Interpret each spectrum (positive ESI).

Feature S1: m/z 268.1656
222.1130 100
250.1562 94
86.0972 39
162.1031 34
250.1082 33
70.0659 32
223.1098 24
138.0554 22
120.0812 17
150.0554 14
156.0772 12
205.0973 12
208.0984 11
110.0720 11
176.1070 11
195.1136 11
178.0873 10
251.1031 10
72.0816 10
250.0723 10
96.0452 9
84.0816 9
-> Best ion formula, uncertain: C13H22N3O3+. Estimated probability 0.86. RT = 6.2 min.
Peak formulas, by exact mass: 70.0659: C4H8N+ | 72.0816: C4H10N+ | 84.0816: C5H10N+ | 86.0972: C5H12N+ | 96.0452: C5H6NO+ | 110.0720: C5H8N3+ | 120.0812: C8H10N+ | 138.0554: C7H8NO2+ | 150.0554: C8H8NO2+ | 156.0772: C6H10N3O2+ | 162.1031: C9H12N3+ | 176.1070: C11H14NO+ (C2H8N2O2 lost) | 178.0873: C10H12NO2+ (C3H10N2O lost) | 195.1136: C10H15N2O2+ (C3H7NO lost) | 205.0973: C11H13N2O2+ (C2H9NO lost) | 208.0984: C11H14NO3+ (C2H8N2 lost) | 222.1130: C12H16NO3+ (CH6N2 lost) | 250.1562: C13H20N3O2+ (H2O lost)

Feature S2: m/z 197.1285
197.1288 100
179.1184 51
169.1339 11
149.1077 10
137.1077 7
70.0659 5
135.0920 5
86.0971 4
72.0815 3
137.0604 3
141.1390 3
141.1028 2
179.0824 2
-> Composition C10H17N2O2+; not identified further. Estimated probability 0.99. RT = 6.2 min.
Peak formulas, by exact mass: 70.0659: C4H8N+ | 72.0815: C4H10N+ | 86.0971: C5H12N+ | 135.0920: C8H11N2+ (C2H6O2 lost) | 137.0604: C8H9O2+ (C2H8N2 lost) | 137.1077: C8H13N2+ (C2H4O2 lost) | 141.1028: C7H13N2O+ (C3H4O lost) | 141.1390: C8H17N2+ (C2O2 lost) | 149.1077: C9H13N2+ (CH4O2 lost) | 169.1339: C9H17N2O+ (CO lost) | 179.1184: C10H15N2O+ (H2O lost) | 197.1288: C10H17N2O2+ precursor

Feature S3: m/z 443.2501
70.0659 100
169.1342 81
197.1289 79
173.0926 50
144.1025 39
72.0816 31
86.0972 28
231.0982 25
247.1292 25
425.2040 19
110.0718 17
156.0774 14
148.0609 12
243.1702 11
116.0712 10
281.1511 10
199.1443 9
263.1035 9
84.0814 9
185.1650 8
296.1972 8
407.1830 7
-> Ion C20H35N4O7+, likely [M+H]+ of C20H34N4O7; structure open. Estimated probability 0.98. RT = 6.3 min.
Peak formulas, by exact mass: 70.0659: C4H8N+ | 72.0816: C4H10N+ | 84.0814: C5H10N+ | 86.0972: C5H12N+ | 110.0718: C5H8N3+ | 116.0712: C5H10NO2+ | 144.1025: C7H14NO2+ | 148.0609: C5H10NO4+ | 156.0774: C6H10N3O2+ | 169.1342: C9H17N2O+ | 173.0926: C7H13N2O3+ | 185.1650: C10H21N2O+ | 197.1289: C10H17N2O2+ | 199.1443: C10H19N2O2+ | 231.0982: C9H15N2O5+ | 247.1292: C10H19N2O5+ | 281.1511: C14H21N2O4+

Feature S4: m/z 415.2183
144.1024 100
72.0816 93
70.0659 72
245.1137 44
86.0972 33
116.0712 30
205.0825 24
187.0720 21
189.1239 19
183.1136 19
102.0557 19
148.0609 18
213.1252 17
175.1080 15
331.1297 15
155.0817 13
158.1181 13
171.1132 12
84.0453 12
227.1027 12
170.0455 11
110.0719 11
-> Ion C18H31N4O7+, likely [M+H]+ of C18H30N4O7; structure open. Estimated probability 0.97. RT = 6.3 min.
Peak formulas, by exact mass: 70.0659: C4H8N+ | 72.0816: C4H10N+ | 84.0453: C4H6NO+ | 86.0972: C5H12N+ | 102.0557: C4H8NO2+ | 110.0719: C5H8N3+ | 116.0712: C5H10NO2+ | 144.1024: C7H14NO2+ | 148.0609: C5H10NO4+ | 155.0817: C7H11N2O2+ | 158.1181: C8H16NO2+ | 170.0455: C7H8NO4+ | 171.1132: C8H15N2O2+ | 175.1080: C7H15N2O3+ | 183.1136: C9H15N2O2+ | 187.0720: C7H11N2O4+ | 189.1239: C8H17N2O3+ | 205.0825: C7H13N2O5+ | 213.1252: C10H17N2O3+ | 227.1027: C10H15N2O4+ | 245.1137: C10H17N2O5+

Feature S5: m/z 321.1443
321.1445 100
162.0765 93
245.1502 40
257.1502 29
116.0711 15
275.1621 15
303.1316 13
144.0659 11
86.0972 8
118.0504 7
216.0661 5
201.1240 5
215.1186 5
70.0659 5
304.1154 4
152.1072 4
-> Best ion formula, uncertain: C16H21N2O5+. Estimated probability 0.84. RT = 6.3 min.
Peak formulas, by exact mass: 70.0659: C4H8N+ | 86.0972: C5H12N+ | 116.0711: C5H10NO2+ | 118.0504: C4H8NO3+ | 144.0659: C6H10NO3+ | 152.1072: C9H14NO+ | 162.0765: C6H12NO4+ | 201.1240: C9H17N2O3+ | 215.1186: C13H15N2O+ | 216.0661: C12H10NO3+ | 321.1445: C16H21N2O5+ precursor

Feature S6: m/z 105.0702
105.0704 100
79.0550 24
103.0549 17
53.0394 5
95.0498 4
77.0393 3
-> Composition C8H9+; not identified further. May be an in-source fragment. Estimated probability 1.00. RT = 6.2 min.
Peak formulas, by exact mass: 53.0394: C4H5+ (C4H4 lost) | 77.0393: C6H5+ (C2H4 lost) | 79.0550: C6H7+ (C2H2 lost) | 105.0704: C8H9+ precursor

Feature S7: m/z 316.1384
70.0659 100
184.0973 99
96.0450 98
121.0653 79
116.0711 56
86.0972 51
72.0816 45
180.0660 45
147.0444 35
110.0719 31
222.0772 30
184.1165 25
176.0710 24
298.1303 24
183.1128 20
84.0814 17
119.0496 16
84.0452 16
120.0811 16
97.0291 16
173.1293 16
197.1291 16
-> Best ion formula, uncertain: C14H22NO7+. Another ion of the same compound would help confirm this. Estimated probability 0.79. RT = 6.2 min.
Peak formulas, by exact mass: 70.0659: C4H8N+ | 72.0816: C4H10N+ | 84.0452: C4H6NO+ | 84.0814: C5H10N+ | 86.0972: C5H12N+ | 96.0450: C5H6NO+ | 97.0291: C5H5O2+ | 116.0711: C5H10NO2+ | 119.0496: C8H7O+ | 120.0811: C8H10N+ | 121.0653: C8H9O+ | 147.0444: C9H7O2+ | 180.0660: C9H10NO3+ | 184.0973: C9H14NO3+ | 222.0772: C11H12NO4+ (C3H10O3 lost) | 298.1303: C14H20NO6+ (H2O lost)

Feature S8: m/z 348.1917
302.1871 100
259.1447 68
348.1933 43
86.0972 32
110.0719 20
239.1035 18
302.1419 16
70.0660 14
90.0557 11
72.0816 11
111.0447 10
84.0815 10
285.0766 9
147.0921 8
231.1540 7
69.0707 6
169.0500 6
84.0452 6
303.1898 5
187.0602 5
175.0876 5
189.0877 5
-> Best ion formula, uncertain: C18H26N3O4+. Estimated probability 0.84. RT = 6.3 min.
Peak formulas, by exact mass: 69.0707: C5H9+ | 70.0660: C4H8N+ | 72.0816: C4H10N+ | 84.0452: C4H6NO+ | 84.0815: C5H10N+ | 86.0972: C5H12N+ | 90.0557: C3H8NO2+ | 110.0719: C5H8N3+ | 111.0447: C6H7O2+ | 147.0921: C9H11N2+ | 169.0500: C8H9O4+ | 175.0876: C10H11N2O+ | 189.0877: C7H13N2O4+ | 239.1035: C11H15N2O4+ | 259.1447: C15H19N2O2+ (C3H7NO2 lost) | 302.1871: C17H24N3O2+ (CH2O2 lost) | 348.1933: C18H26N3O4+ precursor

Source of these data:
Source given for the study: cereal vinegar sediment (food)
Instrument: Q Exactive HF-X
Study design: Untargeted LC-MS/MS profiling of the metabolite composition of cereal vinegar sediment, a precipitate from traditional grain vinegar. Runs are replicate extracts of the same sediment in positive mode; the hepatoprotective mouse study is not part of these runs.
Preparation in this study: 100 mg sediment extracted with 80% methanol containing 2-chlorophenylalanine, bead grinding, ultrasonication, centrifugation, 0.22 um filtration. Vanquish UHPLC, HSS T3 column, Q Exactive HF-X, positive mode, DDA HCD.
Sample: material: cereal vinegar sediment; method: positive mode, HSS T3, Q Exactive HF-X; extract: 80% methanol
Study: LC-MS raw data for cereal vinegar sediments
